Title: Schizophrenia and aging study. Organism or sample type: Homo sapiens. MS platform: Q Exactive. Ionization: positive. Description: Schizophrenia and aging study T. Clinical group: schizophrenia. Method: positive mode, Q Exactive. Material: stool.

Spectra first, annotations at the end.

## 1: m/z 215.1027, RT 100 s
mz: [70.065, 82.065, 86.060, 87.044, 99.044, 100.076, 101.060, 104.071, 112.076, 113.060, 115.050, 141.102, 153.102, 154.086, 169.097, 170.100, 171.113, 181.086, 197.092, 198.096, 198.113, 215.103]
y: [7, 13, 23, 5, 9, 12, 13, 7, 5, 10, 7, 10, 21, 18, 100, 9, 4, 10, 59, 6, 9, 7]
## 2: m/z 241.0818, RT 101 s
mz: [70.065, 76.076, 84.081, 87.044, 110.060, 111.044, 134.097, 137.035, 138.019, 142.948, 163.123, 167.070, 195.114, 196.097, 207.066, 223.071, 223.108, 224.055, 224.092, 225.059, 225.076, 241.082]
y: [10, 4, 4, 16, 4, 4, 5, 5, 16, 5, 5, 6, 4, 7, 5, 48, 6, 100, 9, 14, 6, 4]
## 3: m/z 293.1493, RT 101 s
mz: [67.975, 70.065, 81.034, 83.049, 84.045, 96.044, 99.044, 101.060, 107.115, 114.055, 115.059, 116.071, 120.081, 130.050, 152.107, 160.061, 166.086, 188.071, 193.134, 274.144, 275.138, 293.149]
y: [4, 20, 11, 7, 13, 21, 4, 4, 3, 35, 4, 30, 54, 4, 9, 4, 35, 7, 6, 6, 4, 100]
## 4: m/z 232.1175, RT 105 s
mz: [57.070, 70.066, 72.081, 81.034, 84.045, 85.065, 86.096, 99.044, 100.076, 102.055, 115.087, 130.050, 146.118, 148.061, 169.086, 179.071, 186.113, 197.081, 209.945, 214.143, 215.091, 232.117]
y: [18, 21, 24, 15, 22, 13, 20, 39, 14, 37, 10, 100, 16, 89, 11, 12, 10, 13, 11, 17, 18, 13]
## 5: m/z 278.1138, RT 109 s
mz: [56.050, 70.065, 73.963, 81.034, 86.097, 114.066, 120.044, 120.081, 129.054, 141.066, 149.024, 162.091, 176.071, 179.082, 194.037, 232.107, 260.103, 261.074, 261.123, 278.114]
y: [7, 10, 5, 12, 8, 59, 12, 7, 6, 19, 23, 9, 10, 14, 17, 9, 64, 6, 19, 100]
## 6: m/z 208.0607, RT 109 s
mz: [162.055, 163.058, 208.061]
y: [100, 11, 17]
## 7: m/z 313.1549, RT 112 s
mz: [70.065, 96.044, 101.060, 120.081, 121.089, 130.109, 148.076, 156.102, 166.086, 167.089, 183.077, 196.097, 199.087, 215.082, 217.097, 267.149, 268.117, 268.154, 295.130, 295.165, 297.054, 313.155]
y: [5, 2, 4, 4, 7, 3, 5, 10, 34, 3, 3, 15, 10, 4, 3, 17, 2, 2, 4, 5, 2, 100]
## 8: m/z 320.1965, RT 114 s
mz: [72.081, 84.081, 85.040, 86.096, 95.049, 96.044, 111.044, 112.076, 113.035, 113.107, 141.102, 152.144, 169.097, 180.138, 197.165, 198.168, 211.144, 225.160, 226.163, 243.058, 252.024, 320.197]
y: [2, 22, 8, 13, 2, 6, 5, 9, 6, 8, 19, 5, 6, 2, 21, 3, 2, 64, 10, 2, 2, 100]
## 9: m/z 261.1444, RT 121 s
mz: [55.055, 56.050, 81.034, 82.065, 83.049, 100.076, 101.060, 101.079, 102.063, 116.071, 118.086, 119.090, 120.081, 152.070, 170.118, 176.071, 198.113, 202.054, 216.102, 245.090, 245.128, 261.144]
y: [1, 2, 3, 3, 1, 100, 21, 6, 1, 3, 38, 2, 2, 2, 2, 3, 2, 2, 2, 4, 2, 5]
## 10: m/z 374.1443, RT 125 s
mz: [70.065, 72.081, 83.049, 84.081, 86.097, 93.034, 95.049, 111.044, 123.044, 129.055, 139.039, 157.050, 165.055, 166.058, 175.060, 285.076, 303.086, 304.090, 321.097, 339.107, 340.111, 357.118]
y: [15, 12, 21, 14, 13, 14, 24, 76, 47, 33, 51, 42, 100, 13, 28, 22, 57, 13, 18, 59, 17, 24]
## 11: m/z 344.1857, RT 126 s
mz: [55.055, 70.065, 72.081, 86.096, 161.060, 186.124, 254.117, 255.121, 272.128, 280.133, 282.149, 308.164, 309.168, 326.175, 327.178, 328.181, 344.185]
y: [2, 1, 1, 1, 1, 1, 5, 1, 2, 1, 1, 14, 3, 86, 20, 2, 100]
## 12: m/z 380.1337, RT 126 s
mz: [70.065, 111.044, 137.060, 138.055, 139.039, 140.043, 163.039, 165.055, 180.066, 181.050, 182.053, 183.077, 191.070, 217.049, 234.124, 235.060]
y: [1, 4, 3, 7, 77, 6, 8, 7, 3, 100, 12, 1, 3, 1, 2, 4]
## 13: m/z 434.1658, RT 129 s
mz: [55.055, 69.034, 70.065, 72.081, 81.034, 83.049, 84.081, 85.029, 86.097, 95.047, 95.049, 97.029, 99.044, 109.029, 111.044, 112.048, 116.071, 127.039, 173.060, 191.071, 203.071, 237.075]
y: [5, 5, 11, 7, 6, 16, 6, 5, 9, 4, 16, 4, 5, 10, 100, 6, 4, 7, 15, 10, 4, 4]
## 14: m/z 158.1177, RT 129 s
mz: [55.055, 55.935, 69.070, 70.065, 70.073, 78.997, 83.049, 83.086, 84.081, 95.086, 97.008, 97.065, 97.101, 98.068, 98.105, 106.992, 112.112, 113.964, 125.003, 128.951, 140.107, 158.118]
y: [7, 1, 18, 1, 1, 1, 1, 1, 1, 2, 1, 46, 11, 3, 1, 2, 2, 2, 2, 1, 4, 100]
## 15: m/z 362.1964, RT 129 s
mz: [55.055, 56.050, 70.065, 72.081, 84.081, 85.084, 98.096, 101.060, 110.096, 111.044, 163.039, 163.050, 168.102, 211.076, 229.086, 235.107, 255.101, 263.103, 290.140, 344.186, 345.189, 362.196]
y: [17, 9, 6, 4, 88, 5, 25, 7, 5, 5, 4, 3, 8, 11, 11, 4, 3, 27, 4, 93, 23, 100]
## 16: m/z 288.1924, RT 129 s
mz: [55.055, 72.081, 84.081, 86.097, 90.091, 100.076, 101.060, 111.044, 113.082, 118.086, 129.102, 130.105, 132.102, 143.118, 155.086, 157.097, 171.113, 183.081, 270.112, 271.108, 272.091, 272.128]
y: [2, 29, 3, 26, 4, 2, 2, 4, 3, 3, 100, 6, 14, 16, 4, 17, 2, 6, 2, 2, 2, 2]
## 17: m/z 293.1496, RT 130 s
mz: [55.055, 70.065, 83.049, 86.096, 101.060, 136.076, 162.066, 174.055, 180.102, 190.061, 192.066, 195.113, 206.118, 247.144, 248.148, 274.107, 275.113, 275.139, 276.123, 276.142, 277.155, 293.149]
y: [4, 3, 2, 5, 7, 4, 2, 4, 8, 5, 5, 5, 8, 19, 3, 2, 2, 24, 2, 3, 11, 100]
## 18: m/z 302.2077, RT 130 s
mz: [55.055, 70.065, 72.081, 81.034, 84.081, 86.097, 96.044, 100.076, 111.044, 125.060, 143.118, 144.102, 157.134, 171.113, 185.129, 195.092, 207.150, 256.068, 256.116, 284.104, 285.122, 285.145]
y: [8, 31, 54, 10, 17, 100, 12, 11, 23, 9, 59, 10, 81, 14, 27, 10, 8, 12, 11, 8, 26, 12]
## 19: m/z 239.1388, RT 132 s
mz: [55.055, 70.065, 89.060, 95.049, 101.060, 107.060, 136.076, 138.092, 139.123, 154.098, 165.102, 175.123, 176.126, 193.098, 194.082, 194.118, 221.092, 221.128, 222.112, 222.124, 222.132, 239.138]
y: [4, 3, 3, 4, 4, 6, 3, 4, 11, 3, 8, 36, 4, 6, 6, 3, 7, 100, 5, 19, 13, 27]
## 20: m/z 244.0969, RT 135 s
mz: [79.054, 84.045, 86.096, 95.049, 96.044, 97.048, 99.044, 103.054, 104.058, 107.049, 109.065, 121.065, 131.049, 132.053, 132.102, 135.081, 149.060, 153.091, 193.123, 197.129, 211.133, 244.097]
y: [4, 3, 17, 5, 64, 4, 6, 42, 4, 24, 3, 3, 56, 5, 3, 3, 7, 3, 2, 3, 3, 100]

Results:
1 (215.1027): C9H15N2O4+; most likely C9H14N2O4 as [M+H]+. No structure assigned.
2 (241.0818): C10H13N2O5+; most likely C10H12N2O5 as [M+H]+. No structure assigned.
3 (293.1493): Tentative composition C15H21N2O4+.
4 (232.1175): C10H18NO5+; most likely C10H17NO5 as [M+H]+. No structure assigned. Class: Carboxylic acids and derivatives.
Chance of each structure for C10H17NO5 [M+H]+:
  CC(C)CC(=O)NC(CCC(=O)O)C(=O)O: 28%
  Glu-C5:0, CCCCC(=O)NC(CCC(=O)O)C(=O)O (in silico): 7%
  2-(2-methylbutanoylamino)pentanedioic acid, CCC(C)C(=O)NC(CCC(=O)O)C(=O)O: 6%
  none of these: 59%
5 (278.1138): C13H16N3O4+; most likely C13H15N3O4 as [M+H]+. No structure assigned.
6 (208.0607): C10H10NO4+; most likely C10H9NO4 as [M+H]+. No structure assigned.
7 (313.1549): C18H21N2O3+; most likely C18H20N2O3 as [M+H]+. No structure assigned.
Chance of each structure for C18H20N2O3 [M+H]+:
  Phe-Phe, NC(Cc1ccccc1)C(=O)NC(Cc1ccccc1)C(=O)O: 30%
  none of these: 70%
8 (320.1965): The ion is C17H26N3O3+.
9 (261.1444): C11H21N2O5+; most likely C11H20N2O5 as [M+H]+. No structure assigned.
Chance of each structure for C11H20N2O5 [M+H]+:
  2-(5-aminopentanoylamino)hexanedioic acid, NCCCCC(=O)NC(CCCC(=O)O)C(=O)O: 16%
  none of these: 84%
10 (374.1443): The ion is C16H24NO9+.
11 (344.1857): Formula C20H25NO4, ion [M+H]+. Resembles 6beta-Naltrexol (Oc1ccc2c3c1OC1C(O)CCC4(O)C(C2)N(CC2CC2)CCC314) but not peak for peak; possibly an isomer. Possibly an in-source product of 15.
12 (380.1337): C18H22NO8+; most likely C18H18O8 as [M+NH4]+. No structure assigned.
13 (434.1658): Tentative composition C18H28NO11+.
14 (158.1177): The ion is C8H16NO2+.
15 (362.1964): The ion is C20H28NO5+.
16 (288.1924): C13H26N3O4+; most likely C13H25N3O4 as [M+H]+. No structure assigned.
Chance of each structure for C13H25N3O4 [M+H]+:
  Gly-Val-Leu, CC(C)CC(NC(=O)C(NC(=O)CN)C(C)C)C(=O)O: 32%
  Gly-Val-Ile, CCC(C)C(NC(=O)C(NC(=O)CN)C(C)C)C(=O)O: 7%
  none of these: 61%
17 (293.1496): The ion is C15H21N2O4+.
18 (302.2077): C14H28N3O4+; most likely C14H27N3O4 as [M+H]+. No structure assigned.
19 (239.1388): The ion is C12H19N2O3+.
20 (244.0969): Tentative composition C14H14NO3+.
Chance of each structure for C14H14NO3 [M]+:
  2-(3-hydroxypyridin-1-ium-1-yl)-3-phenylpropanoate, O=C(O)C(Cc1ccccc1)[n+]1cccc(O)c1: 30%
  none of these: 70%
